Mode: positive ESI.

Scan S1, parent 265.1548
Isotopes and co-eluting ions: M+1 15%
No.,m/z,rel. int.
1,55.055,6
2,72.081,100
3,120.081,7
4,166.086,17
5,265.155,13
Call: Level 2: Valylphenylalanine | C14H20N2O3 | [M+H]+ | CC(C)C(N)C(=O)NC(Cc1ccccc1)C(=O)O. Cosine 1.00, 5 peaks. Eluted at 375 s. CE 30.
Annotated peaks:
  55.055: C4H7+
  72.081: C4H10N+ valine immonium
  120.081: C8H10N+ phenylalanine immonium
  166.086: C9H12NO2+ (piece *NC(Cc1ccccc1)C(=O)O)
  265.155: C14H21N2O3+ (precursor)

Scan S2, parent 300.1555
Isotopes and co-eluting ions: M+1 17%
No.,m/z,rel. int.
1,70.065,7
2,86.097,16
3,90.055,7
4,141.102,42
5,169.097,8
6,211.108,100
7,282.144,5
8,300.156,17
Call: Ion C13H22N3O5+, likely [M+H]+ of C13H21N3O5; structure open. Likely class: Carboxylic acids and derivatives. Eluted at 373 s. CE 30.
Annotated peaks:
  70.065: C4H8N+
  86.097: C5H12N+
  90.055: C3H8NO2+
  141.102: C7H13N2O+
  169.097: C8H13N2O2+
  211.108: C10H15N2O3+ loss of C3H7NO2
  282.144: C13H20N3O4+ loss of H2O
  300.156: C13H22N3O5+ (precursor)

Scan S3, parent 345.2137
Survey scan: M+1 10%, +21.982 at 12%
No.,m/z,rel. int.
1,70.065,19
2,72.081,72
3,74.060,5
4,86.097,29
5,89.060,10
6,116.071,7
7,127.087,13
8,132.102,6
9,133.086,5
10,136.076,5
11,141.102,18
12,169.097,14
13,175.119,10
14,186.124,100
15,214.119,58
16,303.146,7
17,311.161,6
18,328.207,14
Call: Ion C15H29N4O5+, likely [M+H]+ of C15H28N4O5; structure open. Eluted at 370 s. CE 30.
Ranked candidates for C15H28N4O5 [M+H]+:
  Asn-Val-Ile, CCC(C)C(NC(=O)C(NC(=O)C(N)CC(N)=O)C(C)C)C(=O)O, p=11%
  Asn-Val-Leu, CC(C)CC(NC(=O)C(NC(=O)C(N)CC(N)=O)C(C)C)C(=O)O, p=5%
  something else, p=84%
Annotated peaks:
  70.065: C4H8N+
  72.081: C4H10N+
  74.060: C3H8NO+
  86.097: C5H12N+
  89.060: C4H9O2+
  116.071: C5H10NO2+
  127.087: C6H11N2O+
  132.102: C6H14NO2+
  133.086: C6H13O3+
  136.076: C8H10NO+
  141.102: C7H13N2O+
  169.097: C8H13N2O2+
  175.119: C6H15N4O2+
  186.124: C8H16N3O2+
  214.119: C9H16N3O3+

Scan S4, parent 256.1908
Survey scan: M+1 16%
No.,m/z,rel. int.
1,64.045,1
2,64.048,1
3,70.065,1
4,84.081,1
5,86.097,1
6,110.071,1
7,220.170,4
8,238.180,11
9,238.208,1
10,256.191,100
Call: Ion C14H26NO3+, likely [M+H]+ of C14H25NO3; structure open. Eluted at 371 s. CE 30.
Annotated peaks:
  70.065: C4H8N+
  84.081: C5H10N+
  86.097: C5H12N+
  220.170: C14H22NO+ loss of 2 H2O
  238.180: C14H24NO2+ loss of H2O
  256.191: C14H26NO3+ (precursor)

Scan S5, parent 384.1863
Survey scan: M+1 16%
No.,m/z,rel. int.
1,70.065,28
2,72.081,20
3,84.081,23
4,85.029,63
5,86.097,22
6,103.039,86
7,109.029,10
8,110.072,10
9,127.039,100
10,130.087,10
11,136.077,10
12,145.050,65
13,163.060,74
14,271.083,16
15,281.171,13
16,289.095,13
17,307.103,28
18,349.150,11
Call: Composition C15H30NO10+; not identified further. Likely class: Saccharolipids. Eluted at 361 s. CE 30.
Annotated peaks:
  85.029: C4H5O2+
  103.039: C4H7O3+
  109.029: C6H5O2+
  127.039: C6H7O3+
  145.050: C6H9O4+
  163.060: C6H11O5+
  307.103: C12H19O9+ loss of C3H11NO
  349.150: C15H25O9+ loss of H2O + NH3

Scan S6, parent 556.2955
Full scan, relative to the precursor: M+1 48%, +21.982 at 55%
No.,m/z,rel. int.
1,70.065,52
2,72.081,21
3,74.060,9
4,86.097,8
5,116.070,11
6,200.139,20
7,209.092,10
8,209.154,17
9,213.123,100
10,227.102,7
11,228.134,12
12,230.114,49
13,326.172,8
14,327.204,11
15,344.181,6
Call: Ion C25H42N5O9+, likely [M+H]+ of C25H41N5O9; structure open. Eluted at 373 s. CE 30.
Ranked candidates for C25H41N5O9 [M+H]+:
  CC(=O)NC(C(=O)NC(C(=O)NC(C(=O)N1CCCC1C(=O)N1CCCC1C(=O)O)C(C)C)C(C)O)C(C)O (in silico), p=20%
  something else, p=80%
Annotated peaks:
  70.065: C4H8N+
  72.081: C4H10N+
  74.060: C3H8NO+
  86.097: C5H12N+
  116.070: C5H10NO2+
  200.139: C9H18N3O2+
  209.092: C10H13N2O3+
  209.154: C13H21O2+
  213.123: C10H17N2O3+
  227.102: C10H15N2O4+
  228.134: C10H18N3O3+
  230.114: C9H16N3O4+
  326.172: C15H24N3O5+
  327.204: C15H27N4O4+
  344.181: C15H26N3O6+

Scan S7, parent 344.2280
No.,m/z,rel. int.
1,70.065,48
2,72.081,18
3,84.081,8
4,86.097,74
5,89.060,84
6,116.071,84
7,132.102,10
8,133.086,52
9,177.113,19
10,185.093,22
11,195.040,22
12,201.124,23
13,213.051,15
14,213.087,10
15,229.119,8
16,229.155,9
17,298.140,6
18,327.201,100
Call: Composition C14H34NO8+; not identified further. Likely class: Organooxygen compounds. Eluted at 369 s. CE 30.
Annotated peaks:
  89.060: C4H9O2+
  133.086: C6H13O3+
  177.113: C8H17O4+
  327.201: C14H31O8+ loss of NH3

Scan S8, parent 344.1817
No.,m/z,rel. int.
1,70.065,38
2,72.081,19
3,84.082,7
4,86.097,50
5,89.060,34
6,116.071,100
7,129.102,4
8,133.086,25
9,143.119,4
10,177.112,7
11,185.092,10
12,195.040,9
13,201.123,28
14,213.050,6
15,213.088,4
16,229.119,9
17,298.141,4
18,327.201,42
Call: Ion C15H26N3O6+, likely [M+H]+ of C15H25N3O6; structure open. Eluted at 372 s. CE 30.
Annotated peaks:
  70.065: C4H8N+
  72.081: C4H10N+
  84.082: C5H10N+
  86.097: C5H12N+
  89.060: C4H9O2+
  116.071: C5H10NO2+
  129.102: C6H13N2O+
  133.086: C6H13O3+
  143.119: C7H15N2O+
  177.112: C8H17O4+
  185.092: C8H13N2O3+
  201.123: C9H17N2O3+
  213.050: C8H9N2O5+
  213.088: C9H13N2O4+
  229.119: C10H17N2O4+

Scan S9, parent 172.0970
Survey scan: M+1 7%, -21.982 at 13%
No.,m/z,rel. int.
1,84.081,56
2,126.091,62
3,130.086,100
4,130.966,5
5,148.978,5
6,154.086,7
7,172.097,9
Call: Ion C8H14NO3+, likely [M+H]+ of C8H13NO3; structure open. Eluted at 370 s. CE 30.
Annotated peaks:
  84.081: C5H10N+ loss of C3H4O3
  126.091: C7H12NO+ loss of CH2O2
  130.086: C6H12NO2+ loss of C2H2O
  154.086: C8H12NO2+ loss of H2O
  172.097: C8H14NO3+ (precursor)

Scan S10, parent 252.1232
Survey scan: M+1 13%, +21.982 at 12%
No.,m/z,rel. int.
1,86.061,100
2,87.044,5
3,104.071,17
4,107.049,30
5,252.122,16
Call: Ion C13H18NO4+, likely [M+H]+ of C13H17NO4; structure open. Eluted at 371 s. CE 30.
Ranked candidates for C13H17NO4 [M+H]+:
  O=C(O)CCCNC(=O)CCc1ccc(O)cc1 (in silico), p=21%
  something else, p=79%
Annotated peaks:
  86.061: C4H8NO+
  87.044: C4H7O2+
  104.071: C4H10NO2+
  107.049: C7H7O+
  252.122: C13H18NO4+ (precursor)

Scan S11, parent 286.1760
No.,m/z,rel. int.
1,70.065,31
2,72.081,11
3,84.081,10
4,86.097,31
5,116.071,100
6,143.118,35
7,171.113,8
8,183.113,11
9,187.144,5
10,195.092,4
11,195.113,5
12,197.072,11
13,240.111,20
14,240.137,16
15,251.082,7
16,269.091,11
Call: Ion C13H24N3O4+, likely [M+H]+ of C13H23N3O4; structure open. Eluted at 361 s. CE 30.
Ranked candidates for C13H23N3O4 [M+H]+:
  Gly-Ile-Pro, CCC(C)C(NC(=O)CN)C(=O)N1CCCC1C(=O)O, p=46%
  Gly-Leu-Pro, CC(C)CC(NC(=O)CN)C(=O)N1CCCC1C(=O)O, p=4%
  something else, p=50%
Annotated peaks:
  70.065: C4H8N+
  72.081: C4H10N+
  84.081: C5H10N+
  86.097: C5H12N+
  116.071: C5H10NO2+
  143.118: C7H15N2O+
  171.113: C8H15N2O2+
  183.113: C9H15N2O2+
  187.144: C9H19N2O2+ loss of C4H5NO2
  195.113: C10H15N2O2+ loss of C3H9NO2
  240.111: C11H16N2O4+•

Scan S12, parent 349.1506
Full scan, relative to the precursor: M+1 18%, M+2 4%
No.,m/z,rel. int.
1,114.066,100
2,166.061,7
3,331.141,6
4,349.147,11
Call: C16H21N4O5+ fits the precursor and fragments; [M+H]+ of C16H20N4O5. Structure not assigned. Eluted at 369 s. CE 30.
Annotated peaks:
  114.066: C4H8N3O+
  166.061: C7H8N3O2+
  331.141: C16H19N4O4+ loss of H2O
  349.147: C16H21N4O5+ (precursor)

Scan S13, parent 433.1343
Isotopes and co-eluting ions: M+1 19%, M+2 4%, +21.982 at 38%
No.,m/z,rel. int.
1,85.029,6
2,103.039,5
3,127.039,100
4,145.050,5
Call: Ion C18H25O12+, likely [M+H]+ of C18H24O12; structure open. Eluted at 373 s. CE 30.
Ranked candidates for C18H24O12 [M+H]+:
  Licoagroside B, Cc1occc(=O)c1OC1OC(COC(=O)CC(C)(O)CC(=O)O)C(O)C(O)C1O, p=30%
  something else, p=70%
Annotated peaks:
  85.029: C4H5O2+
  103.039: C4H7O3+
  127.039: C6H7O3+
  145.050: C6H9O4+

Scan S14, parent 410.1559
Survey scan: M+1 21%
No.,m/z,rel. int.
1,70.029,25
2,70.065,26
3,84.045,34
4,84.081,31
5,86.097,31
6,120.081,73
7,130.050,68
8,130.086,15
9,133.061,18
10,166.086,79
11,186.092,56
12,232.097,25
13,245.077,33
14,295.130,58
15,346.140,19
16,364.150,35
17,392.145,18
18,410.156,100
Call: Ion C18H24N3O8+, likely [M+H]+ of C18H23N3O8; structure open. Eluted at 369 s. CE 30.
Ranked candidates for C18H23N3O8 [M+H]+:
  NC(CC(=O)O)C(=O)NC(CCC(=O)NC(Cc1ccccc1)C(=O)O)C(=O)O (in silico), p=12%
  Asp-Glu-Phe, NC(CC(=O)O)C(=O)NC(CCC(=O)O)C(=O)NC(Cc1ccccc1)C(=O)O, p=4%
  something else, p=84%
Annotated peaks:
  70.029: C3H4NO+
  70.065: C4H8N+
  84.045: C4H6NO+
  84.081: C5H10N+
  86.097: C5H12N+
  120.081: C8H10N+
  130.050: C5H8NO3+
  130.086: C6H12NO2+
  133.061: C4H9N2O3+
  166.086: C9H12NO2+
  186.092: C12H12NO+
  232.097: C13H14NO3+
  245.077: C9H13N2O6+
  295.130: C14H19N2O5+
  346.140: C17H20N3O5+ loss of CH2O2 + H2O
  364.150: C17H22N3O6+ loss of CH2O2
  392.145: C18H22N3O7+ loss of H2O
  410.156: C18H24N3O8+ (precursor)

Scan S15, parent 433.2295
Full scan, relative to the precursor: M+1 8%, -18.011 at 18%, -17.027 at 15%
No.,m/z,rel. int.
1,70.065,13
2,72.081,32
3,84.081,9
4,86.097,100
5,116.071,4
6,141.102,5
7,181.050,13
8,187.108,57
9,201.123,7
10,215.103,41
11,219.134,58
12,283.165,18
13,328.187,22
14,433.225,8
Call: Ion C18H33N4O8+, likely [M+H]+ of C18H32N4O8; structure open. Eluted at 363 s. CE 30.
Ranked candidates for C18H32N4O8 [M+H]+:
  CCC(C)C(NC(=O)C(NC(=O)C(N)CC(=O)O)C(C)C)C(=O)NC(CO)C(=O)O (in silico), p=6%
  CC(C)CC(NC(=O)C(NC(=O)C(N)CC(=O)O)C(C)C)C(=O)NC(CO)C(=O)O (in silico), p=4%
  something else, p=90%
Annotated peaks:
  70.065: C4H8N+
  72.081: C4H10N+
  84.081: C5H10N+
  86.097: C5H12N+
  116.071: C5H10NO2+
  141.102: C7H13N2O+
  181.050: C9H9O4+
  187.108: C8H15N2O3+
  201.123: C9H17N2O3+
  215.103: C9H15N2O4+
  219.134: C9H19N2O4+
  283.165: C14H23N2O4+
  328.187: C15H26N3O5+

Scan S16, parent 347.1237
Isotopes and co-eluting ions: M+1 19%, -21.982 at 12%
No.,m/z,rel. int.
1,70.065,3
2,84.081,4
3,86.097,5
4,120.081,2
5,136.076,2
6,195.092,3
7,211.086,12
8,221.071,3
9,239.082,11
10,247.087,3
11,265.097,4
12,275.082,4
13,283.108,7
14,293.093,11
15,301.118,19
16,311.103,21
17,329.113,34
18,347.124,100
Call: Ion C17H19N2O6+, likely [M+H]+ of C17H18N2O6; structure open. Eluted at 369 s. CE 30.
Ranked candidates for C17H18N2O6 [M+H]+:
  O=C(O)c1cc2c([nH]c3ccccc32)c(C(O)CC(O)C(O)CO)n1 (in silico), p=13%
  O=C(O)C(O)CC(O)C(O)C(O)c1nccc2c1[nH]c1ccccc12 (in silico), p=4%
  something else, p=83%
Annotated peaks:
  70.065: C4H8N+
  84.081: C5H10N+
  86.097: C5H12N+
  120.081: C8H10N+
  136.076: C8H10NO+
  195.092: C13H11N2+
  211.086: C13H11N2O+
  221.071: C14H9N2O+
  239.082: C14H11N2O2+
  247.087: C16H11N2O+
  265.097: C16H13N2O2+ loss of CH6O4
  275.082: C17H11N2O2+ loss of H8O4
  283.108: C16H15N2O3+ loss of CH2O2 + H2O
  293.093: C17H13N2O3+ loss of 3 H2O
  301.118: C16H17N2O4+ loss of CH2O2
  311.103: C17H15N2O4+ loss of 2 H2O
  329.113: C17H17N2O5+ loss of H2O
  347.124: C17H19N2O6+ (precursor)

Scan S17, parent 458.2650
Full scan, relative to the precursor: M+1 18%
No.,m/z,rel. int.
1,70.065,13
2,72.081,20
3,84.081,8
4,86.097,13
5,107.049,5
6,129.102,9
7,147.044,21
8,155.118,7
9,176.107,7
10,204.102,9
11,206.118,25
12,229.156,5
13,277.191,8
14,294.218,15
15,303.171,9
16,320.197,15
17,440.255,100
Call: Ion C25H36N3O5+, likely [M+H]+ of C25H35N3O5; structure open. Eluted at 372 s. CE 30.
Annotated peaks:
  70.065: C4H8N+
  72.081: C4H10N+
  84.081: C5H10N+
  86.097: C5H12N+
  107.049: C7H7O+
  129.102: C6H13N2O+
  147.044: C9H7O2+
  155.118: C8H15N2O+
  176.107: C11H14NO+
  204.102: C12H14NO2+
  206.118: C12H16NO2+
  229.156: C11H21N2O3+
  277.191: C16H25N2O2+
  294.218: C16H28N3O2+
  303.171: C17H23N2O3+
  320.197: C17H26N3O3+
  440.255: C25H34N3O4+ loss of H2O

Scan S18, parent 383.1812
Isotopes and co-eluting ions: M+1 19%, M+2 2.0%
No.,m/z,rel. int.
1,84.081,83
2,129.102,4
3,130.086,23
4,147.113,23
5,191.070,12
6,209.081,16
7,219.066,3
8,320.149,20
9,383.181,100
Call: Ion C18H27N2O7+, likely [M+H]+ of C18H26N2O7; structure open. Likely class: Carboxylic acids and derivatives. Eluted at 365 s. CE 30.
Annotated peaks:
  84.081: C5H10N+
  129.102: C6H13N2O+
  130.086: C6H12NO2+
  147.113: C6H15N2O2+
  191.070: C11H11O3+
  209.081: C11H13O4+
  219.066: C12H11O4+
  320.149: C17H22NO5+ loss of CH5NO2
  383.181: C18H27N2O7+ (precursor)

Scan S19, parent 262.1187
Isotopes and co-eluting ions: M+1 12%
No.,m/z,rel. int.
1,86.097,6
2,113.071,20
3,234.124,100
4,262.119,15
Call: Ion C13H16N3O3+, likely [M+H]+ of C13H15N3O3; structure open. Eluted at 375 s. CE 30.
Annotated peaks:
  86.097: C5H12N+
  113.071: C5H9N2O+
  234.124: C12H16N3O2+ loss of CO
  262.119: C13H16N3O3+ (precursor)

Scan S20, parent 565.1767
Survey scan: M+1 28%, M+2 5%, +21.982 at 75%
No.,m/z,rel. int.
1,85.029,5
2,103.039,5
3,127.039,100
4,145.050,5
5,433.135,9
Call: Ion C23H33O16+, likely [M+H]+ of C23H32O16; structure open. Eluted at 373 s. CE 30.
Ranked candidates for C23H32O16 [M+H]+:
  Cc1occc(=O)c1OC1OC(COC(=O)CC(C)(O)CC(=O)O)C(O)C(O)C1OC1OCC(O)(CO)C1O, p=44%
  something else, p=56%
Annotated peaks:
  85.029: C4H5O2+
  103.039: C4H7O3+
  127.039: C6H7O3+
  145.050: C6H9O4+
  433.135: C18H25O12+

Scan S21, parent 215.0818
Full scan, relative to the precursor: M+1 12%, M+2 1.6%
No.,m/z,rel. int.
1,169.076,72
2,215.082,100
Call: Ion C12H11N2O2+, likely [M+H]+ of C12H10N2O2; structure open. Eluted at 362 s. CE 30.
Ranked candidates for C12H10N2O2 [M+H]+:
  4,9-dihydro-3H-pyrido[3,4-b]indole-3-carboxylic acid, O=C(O)C1Cc2c([nH]c3ccccc23)C=N1, p=16%
  2,3-dihydro-1H-perimidine-2-carboxylic acid, O=C(O)C1Nc2cccc3cccc(c23)N1, p=3%
  O=C(O)C1=C2N=c3ccccc3=C2CCN1 (in silico), p=3%
  something else, p=78%
Annotated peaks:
  169.076: C11H9N2+ loss of CH2O2
  215.082: C12H11N2O2+ (precursor)

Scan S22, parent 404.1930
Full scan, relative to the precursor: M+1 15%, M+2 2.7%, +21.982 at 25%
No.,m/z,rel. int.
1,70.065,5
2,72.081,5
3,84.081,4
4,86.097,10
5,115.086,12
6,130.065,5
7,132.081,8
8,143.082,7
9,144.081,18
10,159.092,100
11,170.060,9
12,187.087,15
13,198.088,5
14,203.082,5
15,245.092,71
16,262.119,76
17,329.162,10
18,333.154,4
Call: Ion C19H26N5O5+, likely [M+H]+ of C19H25N5O5; structure open. Likely class: Polypeptides. Eluted at 366 s. CE 30.
Ranked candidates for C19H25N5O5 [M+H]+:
  CC(N)C(=O)NC(C)C(=O)NC(Cc1c[nH]c2ccccc12)C(=O)NCC(=O)O (in silico), p=22%
  something else, p=78%
Annotated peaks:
  70.065: C4H8N+
  72.081: C4H10N+
  84.081: C5H10N+
  86.097: C5H12N+
  115.086: C5H11N2O+
  130.065: C9H8N+
  132.081: C9H10N+
  143.082: C6H11N2O2+
  144.081: C10H10N+
  159.092: C10H11N2+
  170.060: C11H8NO+
  187.087: C11H11N2O+
  198.088: C8H12N3O3+
  203.082: C11H11N2O2+
  245.092: C13H13N2O3+
  262.119: C13H16N3O3+
  329.162: C17H21N4O3+ loss of C2H5NO2

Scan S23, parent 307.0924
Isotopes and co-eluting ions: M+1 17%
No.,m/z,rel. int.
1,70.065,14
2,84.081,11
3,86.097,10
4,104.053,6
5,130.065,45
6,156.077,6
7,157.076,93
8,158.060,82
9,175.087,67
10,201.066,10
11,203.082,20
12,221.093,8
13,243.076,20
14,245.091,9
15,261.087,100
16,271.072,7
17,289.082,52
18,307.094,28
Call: Ion C14H15N2O6+, likely [M+H]+ of C14H14N2O6; structure open. Eluted at 366 s. CE 30.
Annotated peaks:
  70.065: C4H8N+
  84.081: C5H10N+
  130.065: C9H8N+
  157.076: C10H9N2+
  158.060: C10H8NO+
  175.087: C10H11N2O+
  201.066: C11H9N2O2+
  203.082: C11H11N2O2+
  221.093: C11H13N2O3+ loss of C3H2O3
  243.076: C13H11N2O3+ loss of CH2O2 + H2O
  245.091: C13H13N2O3+ loss of CH2O3
  261.087: C13H13N2O4+ loss of CH2O2
  271.072: C14H11N2O4+ loss of 2 H2O
  289.082: C14H13N2O5+ loss of H2O
  307.094: C14H15N2O6+ (precursor)

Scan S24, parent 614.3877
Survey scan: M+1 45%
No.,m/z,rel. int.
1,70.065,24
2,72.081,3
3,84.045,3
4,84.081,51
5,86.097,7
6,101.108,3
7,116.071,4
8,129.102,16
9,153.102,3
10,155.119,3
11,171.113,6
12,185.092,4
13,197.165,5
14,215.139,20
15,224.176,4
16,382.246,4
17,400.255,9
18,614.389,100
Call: Ion C28H52N7O8+, likely [M+H]+ of C28H51N7O8; structure open. Eluted at 368 s. CE 30.
Annotated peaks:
  70.065: C4H8N+
  72.081: C4H10N+
  84.045: C4H6NO+
  84.081: C5H10N+
  86.097: C5H12N+
  101.108: C5H13N2+
  116.071: C5H10NO2+
  129.102: C6H13N2O+
  153.102: C8H13N2O+
  155.119: C8H15N2O+
  171.113: C8H15N2O2+
  185.092: C8H13N2O3+
  197.165: C11H21N2O+
  215.139: C10H19N2O3+
  224.176: C12H22N3O+
  382.246: C18H32N5O4+
  400.255: C18H34N5O5+
  614.389: C28H52N7O8+ (precursor)

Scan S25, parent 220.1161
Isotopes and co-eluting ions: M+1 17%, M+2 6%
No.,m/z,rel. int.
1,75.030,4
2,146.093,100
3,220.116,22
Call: Unknown. Eluted at 364 s. CE 30.

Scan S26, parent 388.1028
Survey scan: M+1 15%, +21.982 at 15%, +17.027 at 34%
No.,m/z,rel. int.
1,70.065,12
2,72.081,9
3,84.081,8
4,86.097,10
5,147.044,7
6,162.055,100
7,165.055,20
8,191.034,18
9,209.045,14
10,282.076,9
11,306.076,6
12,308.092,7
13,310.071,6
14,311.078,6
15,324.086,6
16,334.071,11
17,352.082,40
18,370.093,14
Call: Ion C19H18NO8+, likely [M+H]+ of C19H17NO8; structure open. Eluted at 367 s. CE 30.
Annotated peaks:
  70.065: C4H8N+
  72.081: C4H10N+
  84.081: C5H10N+
  147.044: C9H7O2+
  162.055: C9H8NO2+
  165.055: C9H9O3+
  191.034: C10H7O4+
  209.045: C10H9O5+
  282.076: C16H12NO4+
  306.076: C18H12NO4+ loss of CH6O4
  308.092: C18H14NO4+ loss of CH4O4
  310.071: C17H12NO5+ loss of C2H6O3
  334.071: C19H12NO5+ loss of 3 H2O
  352.082: C19H14NO6+ loss of 2 H2O
  370.093: C19H16NO7+ loss of H2O

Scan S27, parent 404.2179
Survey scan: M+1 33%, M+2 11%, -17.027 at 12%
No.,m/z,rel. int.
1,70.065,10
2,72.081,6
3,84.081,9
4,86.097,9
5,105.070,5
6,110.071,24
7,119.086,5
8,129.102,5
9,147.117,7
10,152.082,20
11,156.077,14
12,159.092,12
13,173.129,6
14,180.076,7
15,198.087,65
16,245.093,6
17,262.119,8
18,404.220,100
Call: Ion C21H30N3O5+; neutral C21H29N3O5, RDBE 9; structure open. Eluted at 364 s. CE 30.
Annotated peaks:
  70.065: C4H8N+
  72.081: C4H10N+
  84.081: C5H10N+
  86.097: C5H12N+
  105.070: C8H9+
  110.071: C5H8N3+
  119.086: C9H11+
  129.102: C6H13N2O+
  147.117: C11H15+
  152.082: C7H10N3O+
  156.077: C6H10N3O2+
  159.092: C10H11N2+
  173.129: C8H17N2O2+
  180.076: C8H10N3O2+
  198.087: C8H12N3O3+
  245.093: C13H13N2O3+
  262.119: C13H16N3O3+
  404.220: C21H30N3O5+ (precursor)

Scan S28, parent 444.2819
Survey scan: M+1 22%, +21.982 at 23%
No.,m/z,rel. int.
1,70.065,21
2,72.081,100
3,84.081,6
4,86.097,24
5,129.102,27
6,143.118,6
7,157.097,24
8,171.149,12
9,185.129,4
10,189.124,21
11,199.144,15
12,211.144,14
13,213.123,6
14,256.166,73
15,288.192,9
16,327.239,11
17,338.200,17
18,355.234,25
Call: Ion C20H38N5O6+, likely [M+H]+ of C20H37N5O6; structure open. Likely class: Carboxylic acids and derivatives. Eluted at 377 s. CE 30.
Ranked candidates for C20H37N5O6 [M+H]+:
  CC(NC(=O)C(NC(=O)C(NC(=O)C(NC(=O)CN)C(C)C)C(C)C)C(C)C)C(=O)O (in silico), p=12%
  CC(NC(=O)C(NC(=O)C(NC(=O)CN)C(C)C)C(C)C)C(=O)NC(C(=O)O)C(C)C (in silico), p=3%
  something else, p=85%
Annotated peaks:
  70.065: C4H8N+
  72.081: C4H10N+
  84.081: C5H10N+
  86.097: C5H12N+
  129.102: C6H13N2O+
  143.118: C7H15N2O+
  157.097: C7H13N2O2+
  171.149: C9H19N2O+
  185.129: C9H17N2O2+
  189.124: C8H17N2O3+
  199.144: C10H19N2O2+
  211.144: C11H19N2O2+
  213.123: C10H17N2O3+
  256.166: C12H22N3O3+
  288.192: C13H26N3O4+
  327.239: C16H31N4O3+
  355.234: C17H31N4O4+ loss of C3H7NO2

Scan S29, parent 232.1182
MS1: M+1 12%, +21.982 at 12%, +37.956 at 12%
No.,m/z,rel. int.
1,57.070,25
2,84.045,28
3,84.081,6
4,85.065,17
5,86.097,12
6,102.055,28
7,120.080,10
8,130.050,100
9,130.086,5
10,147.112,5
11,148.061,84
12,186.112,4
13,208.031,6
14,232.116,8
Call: Ion C10H18NO5+, likely [M+H]+ of C10H17NO5; structure open. Eluted at 376 s. CE 30.
Ranked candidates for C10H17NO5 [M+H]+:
  CC(C)CC(=O)NC(CCC(=O)O)C(=O)O, p=32%
  Glu-C5:0, CCCCC(=O)NC(CCC(=O)O)C(=O)O (in silico), p=3%
  something else, p=65%
Annotated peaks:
  57.070: C4H9+
  84.045: C4H6NO+
  84.081: C5H10N+
  85.065: C5H9O+
  86.097: C5H12N+
  102.055: C4H8NO2+
  120.080: C8H10N+
  130.050: C5H8NO3+
  130.086: C6H12NO2+
  148.061: C5H10NO4+ loss of C5H8O
  186.112: C9H16NO3+ loss of CH2O2
  232.116: C10H18NO5+ (precursor)

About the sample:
Acquired on: Thermo Q Exactive Orbitrap
Run type: pooled QC
Sample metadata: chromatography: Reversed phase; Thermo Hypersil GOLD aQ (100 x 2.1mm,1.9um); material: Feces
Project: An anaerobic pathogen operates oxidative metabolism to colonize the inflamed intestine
